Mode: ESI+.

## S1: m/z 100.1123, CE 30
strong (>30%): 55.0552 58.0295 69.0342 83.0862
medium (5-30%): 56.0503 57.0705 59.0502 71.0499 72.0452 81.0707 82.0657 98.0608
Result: Likely formula C6H13N ([M+H]+, ion C6H14N+). Observed at 4.2 min.
Assigned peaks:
  m/z 83.0862 C6H11+ (NH3 lost)
  m/z 57.0705 C4H9+ (C2H5N lost)
  m/z 56.0503 C3H6N+ (C3H8 lost)
  m/z 55.0552 C4H7+ (C2H7N lost)
Ranked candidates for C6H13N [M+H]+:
  Cyclohexylamine, NC1CCCCC1 0.27
  other 0.73

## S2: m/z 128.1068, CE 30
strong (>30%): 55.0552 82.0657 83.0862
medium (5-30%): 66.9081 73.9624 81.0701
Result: Ion formula C7H14NO+; adduct and structure open. Observed at 4.2 min.
Assigned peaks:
  m/z 83.0862 C6H11+ (CH3NO lost)
  m/z 82.0657 C5H8N+ (C2H6O lost)
  m/z 81.0701 C6H9+ (CH5NO lost)
  m/z 55.0552 C4H7+ (C3H7NO lost)
Ranked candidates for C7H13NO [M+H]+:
  N-Cyclohexylformamide, O=CNC1CCCCC1 0.08
  Cyclohexanecarboxamide, NC(=O)C1CCCCC1 0.04
  (NE)-N-(cyclohexylmethylidene)hydroxylamine, ON=CC1CCCCC1 0.04
  2-hydroxy-4-methylhexanenitrile, CCC(C)CC(O)C#N 0.03
  other 0.81

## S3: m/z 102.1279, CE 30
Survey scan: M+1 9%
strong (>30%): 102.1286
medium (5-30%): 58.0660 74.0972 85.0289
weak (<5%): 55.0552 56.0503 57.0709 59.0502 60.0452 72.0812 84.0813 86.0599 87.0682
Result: Likely formula C6H15N ([M+H]+, ion C6H16N+). Class: Organonitrogen compounds. Observed at 4.2 min.
Assigned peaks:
  m/z 102.1286 precursor
  m/z 74.0972 C4H12N+ (C2H4 lost)
  m/z 72.0812 C4H10N+ (C2H6 lost)
  m/z 58.0660 C3H8N+ (C3H8 lost)
  m/z 57.0709 C4H9+ (C2H7N lost)
  m/z 55.0552 C4H7+ (C2H9N lost)
Ranked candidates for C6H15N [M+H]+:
  Triethylamine, CCN(CC)CC 0.51
  hexylamine, CCCCCCN 0.05
  other 0.44

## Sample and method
Organism: Homo sapiens
Acquired on: Agilent 6545 QTOF
This injection: strain: MDA-MB-231; material: breast cancer cells; extract: 80% methanol; genotype: KDM2B knockdown (shKDM2B); chromatography: Reversed phase; Agilent InfityLab Poroshell 120 SB-C18 (100 x 2.1mm, 2.7um)
Project: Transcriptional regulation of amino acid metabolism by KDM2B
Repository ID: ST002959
